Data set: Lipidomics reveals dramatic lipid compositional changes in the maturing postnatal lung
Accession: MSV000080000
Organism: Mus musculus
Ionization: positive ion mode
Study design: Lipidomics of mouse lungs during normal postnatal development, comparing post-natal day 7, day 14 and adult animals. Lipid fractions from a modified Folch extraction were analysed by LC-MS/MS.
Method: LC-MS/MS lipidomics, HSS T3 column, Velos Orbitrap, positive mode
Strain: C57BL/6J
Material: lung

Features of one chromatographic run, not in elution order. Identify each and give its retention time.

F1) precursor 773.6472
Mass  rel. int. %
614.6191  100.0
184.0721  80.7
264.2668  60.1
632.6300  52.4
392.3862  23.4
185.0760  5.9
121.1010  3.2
Main product ions: 614.6191 C42H80NO+, 264.2668 C18H34N+, 184.0721 C5H15NO4P+. The ion is C44H90N2O6P+. Likely class: Organic phosphoric acids and derivatives. (p = 1.00). Elutes at 63.5 min.

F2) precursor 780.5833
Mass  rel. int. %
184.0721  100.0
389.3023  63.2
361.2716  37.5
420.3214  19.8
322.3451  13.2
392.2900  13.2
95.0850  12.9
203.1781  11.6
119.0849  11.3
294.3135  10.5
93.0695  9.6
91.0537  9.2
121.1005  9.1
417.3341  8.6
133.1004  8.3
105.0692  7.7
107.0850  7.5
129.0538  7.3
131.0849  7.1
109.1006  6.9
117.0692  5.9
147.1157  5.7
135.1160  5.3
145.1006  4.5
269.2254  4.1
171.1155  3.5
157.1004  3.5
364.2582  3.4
Fragment formulas: 389.3023 C25H41O3+, 361.2716 C23H37O3+, 184.0721 C5H15NO4P+. The ion is C45H83NO7P+. (p = 1.00). Elutes at 61.3 min.

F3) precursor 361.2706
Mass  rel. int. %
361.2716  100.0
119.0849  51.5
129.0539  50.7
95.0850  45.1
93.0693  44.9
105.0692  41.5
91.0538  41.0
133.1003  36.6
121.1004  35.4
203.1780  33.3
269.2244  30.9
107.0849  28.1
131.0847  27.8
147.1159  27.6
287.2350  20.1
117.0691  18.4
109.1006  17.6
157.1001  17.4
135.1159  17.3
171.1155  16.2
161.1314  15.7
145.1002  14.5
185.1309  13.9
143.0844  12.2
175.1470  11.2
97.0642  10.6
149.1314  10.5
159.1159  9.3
Assigned ions: 129.0539 C6H9O3+, 119.0849 C9H11+, 95.0850 C7H11+, 93.0693 C7H9+. The ion is C23H37O3+. (p = 1.00). Elutes at 60.6 min.

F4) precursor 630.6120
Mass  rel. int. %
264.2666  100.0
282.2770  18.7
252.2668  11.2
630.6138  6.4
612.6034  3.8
Fragments: 282.2770 C18H36NO+, 264.2666 C18H34N+. Head-group and chain ions give ceramide: Cer 18:1;O2/24:1, C42H81NO3, [M+H-H2O]+. Double-bond positions are not determined. Elutes at 63.1 min.

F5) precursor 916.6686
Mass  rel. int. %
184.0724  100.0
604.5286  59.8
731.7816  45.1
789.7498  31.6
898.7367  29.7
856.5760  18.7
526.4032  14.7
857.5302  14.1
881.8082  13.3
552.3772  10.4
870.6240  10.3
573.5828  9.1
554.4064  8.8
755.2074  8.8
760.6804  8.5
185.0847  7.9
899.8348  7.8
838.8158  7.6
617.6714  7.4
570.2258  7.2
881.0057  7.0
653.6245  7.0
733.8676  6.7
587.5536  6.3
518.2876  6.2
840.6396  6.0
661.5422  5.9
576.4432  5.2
Main product ions: 604.5286 C38H70NO4+, 587.5536 C43H71+, 552.3772 C31H55NO5P+, 184.0724 C5H15NO4P+. [M+H]+ of PC 46:7, C54H94NO8P (rule-based lipid annotation). Elutes at 60.6 min.

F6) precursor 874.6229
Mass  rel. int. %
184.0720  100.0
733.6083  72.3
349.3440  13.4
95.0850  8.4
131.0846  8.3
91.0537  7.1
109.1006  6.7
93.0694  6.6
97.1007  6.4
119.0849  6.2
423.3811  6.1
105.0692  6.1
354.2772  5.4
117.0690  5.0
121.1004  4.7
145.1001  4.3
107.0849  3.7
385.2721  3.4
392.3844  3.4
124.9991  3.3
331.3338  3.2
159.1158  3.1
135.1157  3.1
The ion is C51H89NO8P+. (p = 0.93). Elutes at 61.3 min.

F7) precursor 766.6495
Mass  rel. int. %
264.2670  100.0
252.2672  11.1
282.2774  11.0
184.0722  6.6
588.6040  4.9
Peaks explained: 588.6040 C40H78NO+, 282.2774 C18H36NO+, 264.2670 C18H34N+, 252.2672 C17H34N+. Ion C46H88NO7+, likely [M+H-H2O]+ of C46H89NO8; structure open. Likely class: Sphingolipids. (p = 0.99). Elutes at 60.6 min.

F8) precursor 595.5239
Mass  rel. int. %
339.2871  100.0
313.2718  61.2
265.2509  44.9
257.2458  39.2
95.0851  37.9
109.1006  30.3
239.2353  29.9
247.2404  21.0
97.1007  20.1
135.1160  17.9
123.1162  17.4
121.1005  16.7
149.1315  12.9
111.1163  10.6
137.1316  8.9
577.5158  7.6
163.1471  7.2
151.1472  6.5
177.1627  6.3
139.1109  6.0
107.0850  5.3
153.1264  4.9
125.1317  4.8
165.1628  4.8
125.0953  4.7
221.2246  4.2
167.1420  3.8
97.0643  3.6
Fragment formulas: 339.2871 C21H39O3+, 313.2718 C19H37O3+. Ion C37H71O5+, likely [M+H]+ of C37H70O5; structure open. (p = 1.00). Elutes at 60.5 min.

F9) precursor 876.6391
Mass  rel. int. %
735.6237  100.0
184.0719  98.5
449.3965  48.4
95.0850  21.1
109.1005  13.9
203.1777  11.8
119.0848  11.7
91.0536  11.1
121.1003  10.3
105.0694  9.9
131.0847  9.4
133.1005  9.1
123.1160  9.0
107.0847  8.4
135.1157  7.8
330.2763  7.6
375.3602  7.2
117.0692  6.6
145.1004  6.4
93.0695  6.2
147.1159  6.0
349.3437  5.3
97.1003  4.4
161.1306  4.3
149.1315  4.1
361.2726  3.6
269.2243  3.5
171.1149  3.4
Fragments: 449.3965 C29H53O3+, 184.0719 C5H15NO4P+, 109.1005 C8H13+, 95.0850 C7H11+. The ion is C51H91NO8P+. Likely class: Glycerophospholipids. (p = 0.92). Elutes at 62.4 min.

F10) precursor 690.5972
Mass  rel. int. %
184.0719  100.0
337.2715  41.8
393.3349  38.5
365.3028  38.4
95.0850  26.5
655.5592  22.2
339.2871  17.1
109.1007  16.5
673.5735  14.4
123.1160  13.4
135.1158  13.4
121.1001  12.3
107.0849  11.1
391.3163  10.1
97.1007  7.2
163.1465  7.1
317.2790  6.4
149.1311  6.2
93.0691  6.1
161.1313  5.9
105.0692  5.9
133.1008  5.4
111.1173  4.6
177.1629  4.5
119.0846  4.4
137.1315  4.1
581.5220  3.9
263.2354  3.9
Peaks explained: 393.3349 C25H45O3+, 365.3028 C23H41O3+, 337.2715 C21H37O3+, 95.0850 C7H11+. Lipid: DG 40:4 (C43H76O5, [M+NH4]+). Elutes at 61.8 min.

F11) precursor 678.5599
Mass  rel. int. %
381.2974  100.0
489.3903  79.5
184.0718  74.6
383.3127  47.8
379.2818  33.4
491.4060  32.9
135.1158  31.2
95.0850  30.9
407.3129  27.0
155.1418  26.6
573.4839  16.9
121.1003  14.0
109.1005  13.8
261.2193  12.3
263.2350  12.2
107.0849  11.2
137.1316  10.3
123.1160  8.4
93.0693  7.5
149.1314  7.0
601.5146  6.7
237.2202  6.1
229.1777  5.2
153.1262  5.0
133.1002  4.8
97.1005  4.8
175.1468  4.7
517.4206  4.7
Main product ions: 489.3903 C31H53O4+, 383.3127 C23H43O4+, 381.2974 C23H41O4+. Lipid: TG 38:3 (C41H72O6, [M+NH4]+). Elutes at 61.0 min.

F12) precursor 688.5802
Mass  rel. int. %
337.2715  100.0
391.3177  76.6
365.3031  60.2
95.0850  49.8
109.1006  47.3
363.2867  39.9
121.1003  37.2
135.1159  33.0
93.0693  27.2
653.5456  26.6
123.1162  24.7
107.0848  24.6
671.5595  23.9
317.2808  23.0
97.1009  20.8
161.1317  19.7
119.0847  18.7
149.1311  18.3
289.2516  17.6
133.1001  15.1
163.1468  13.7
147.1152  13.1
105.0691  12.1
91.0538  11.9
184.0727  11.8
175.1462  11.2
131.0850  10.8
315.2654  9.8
Assigned ions: 391.3177 C25H43O3+, 365.3031 C23H41O3+, 363.2867 C23H39O3+, 337.2715 C21H37O3+, 109.1006 C8H13+, 95.0850 C7H11+. [M+NH4]+ of DG 40:5, C43H74O5 (rule-based lipid annotation). Elutes at 60.1 min.

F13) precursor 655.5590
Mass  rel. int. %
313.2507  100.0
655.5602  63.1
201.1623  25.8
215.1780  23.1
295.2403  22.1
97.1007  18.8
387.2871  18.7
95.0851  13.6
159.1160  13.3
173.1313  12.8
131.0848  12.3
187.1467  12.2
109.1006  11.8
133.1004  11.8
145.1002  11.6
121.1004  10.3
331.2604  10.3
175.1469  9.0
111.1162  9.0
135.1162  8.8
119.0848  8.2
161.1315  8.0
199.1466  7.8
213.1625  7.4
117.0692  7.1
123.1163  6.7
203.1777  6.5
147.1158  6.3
Fragments: 313.2507 C22H33O+, 201.1623 C15H21+. The ion is C43H75O4+. Likely class: Glycerolipids. (p = 0.93). Elutes at 61.3 min.

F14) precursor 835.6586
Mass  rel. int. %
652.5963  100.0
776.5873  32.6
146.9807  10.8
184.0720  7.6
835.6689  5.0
Fragments: 776.5873 C44H84NNaO6P+, 146.9807 C2H5NaO4P+. Ion C47H93N2NaO6P+, likely [M+Na]+ of C47H93N2O6P; structure open. Likely class: Sphingolipids. (p = 0.96). Elutes at 62.7 min.

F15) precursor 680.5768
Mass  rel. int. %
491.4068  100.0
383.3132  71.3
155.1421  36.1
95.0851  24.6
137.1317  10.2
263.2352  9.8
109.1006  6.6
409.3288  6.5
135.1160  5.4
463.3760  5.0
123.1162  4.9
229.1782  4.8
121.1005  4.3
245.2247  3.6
Fragments: 491.4068 C31H55O4+, 383.3132 C23H43O4+, 263.2352 C18H31O+, 155.1421 C10H19O+, 137.1317 C10H17+, 95.0851 C7H11+. [M+NH4]+ of TG 38:2, C41H74O6 (rule-based lipid annotation). Elutes at 62.4 min.

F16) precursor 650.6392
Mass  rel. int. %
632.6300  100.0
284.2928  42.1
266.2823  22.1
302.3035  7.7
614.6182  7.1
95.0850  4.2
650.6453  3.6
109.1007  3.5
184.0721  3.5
Fragments: 632.6300 C42H82NO2+, 284.2928 C18H38NO+. Ion C42H84NO3+, likely [M+H]+ of C42H83NO3; structure open. Likely class: Sphingolipids. (p = 1.00). Elutes at 61.5 min.

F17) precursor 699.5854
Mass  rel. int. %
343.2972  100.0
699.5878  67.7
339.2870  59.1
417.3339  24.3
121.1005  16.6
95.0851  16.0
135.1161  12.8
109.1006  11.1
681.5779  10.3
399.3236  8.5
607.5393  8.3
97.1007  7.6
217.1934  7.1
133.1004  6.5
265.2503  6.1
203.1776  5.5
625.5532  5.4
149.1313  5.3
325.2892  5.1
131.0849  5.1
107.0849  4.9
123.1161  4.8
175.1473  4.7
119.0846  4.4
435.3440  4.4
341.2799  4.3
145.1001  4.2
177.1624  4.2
Main product ions: 417.3339 C27H45O3+, 343.2972 C24H39O+, 339.2870 C21H39O3+, 135.1161 C10H15+, 121.1005 C9H13+, 95.0851 C7H11+. Ion C45H79O5+, likely [M+H]+ of C45H78O5; structure open. (p = 0.99). Elutes at 62.5 min.

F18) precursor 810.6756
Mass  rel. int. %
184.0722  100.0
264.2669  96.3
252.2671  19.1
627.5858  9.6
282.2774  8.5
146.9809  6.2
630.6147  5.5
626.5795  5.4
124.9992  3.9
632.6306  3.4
Main product ions: 630.6147 C42H80NO2+, 627.5858 C39H79O5+, 282.2774 C18H36NO+, 264.2669 C18H34N+, 252.2671 C17H34N+. Head-group and chain ions give hexosylceramide: HexCer 18:1;O2/24:1, C48H91NO8, [M+H]+. Elutes at 62.3 min.

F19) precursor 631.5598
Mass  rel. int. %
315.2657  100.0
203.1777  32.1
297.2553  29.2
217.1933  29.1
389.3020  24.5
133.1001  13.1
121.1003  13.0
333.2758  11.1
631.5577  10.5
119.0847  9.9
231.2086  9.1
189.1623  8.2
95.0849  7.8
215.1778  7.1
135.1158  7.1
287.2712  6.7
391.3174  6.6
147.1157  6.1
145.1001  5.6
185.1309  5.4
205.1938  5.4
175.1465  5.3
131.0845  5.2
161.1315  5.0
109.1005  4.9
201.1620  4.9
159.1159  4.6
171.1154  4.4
Fragments: 389.3020 C25H41O3+, 315.2657 C22H35O+, 297.2553 C22H33+, 217.1933 C16H25+, 203.1777 C15H23+, 133.1001 C10H13+. The ion is C41H75O4+. Likely class: Glycerolipids. (p = 0.93). Elutes at 62.7 min.

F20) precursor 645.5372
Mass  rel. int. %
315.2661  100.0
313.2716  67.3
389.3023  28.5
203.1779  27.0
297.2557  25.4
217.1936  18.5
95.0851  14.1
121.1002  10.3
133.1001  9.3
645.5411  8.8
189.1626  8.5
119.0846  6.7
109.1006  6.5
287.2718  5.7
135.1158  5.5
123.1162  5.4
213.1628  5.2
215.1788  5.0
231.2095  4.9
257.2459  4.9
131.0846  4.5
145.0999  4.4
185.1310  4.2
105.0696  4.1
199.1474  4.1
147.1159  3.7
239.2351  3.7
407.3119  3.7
Assigned ions: 389.3023 C25H41O3+, 315.2661 C22H35O+, 313.2716 C19H37O3+, 203.1779 C15H23+. Ion C41H73O5+, likely [M+H]+ of C41H72O5; structure open. (p = 0.97). Elutes at 60.4 min.
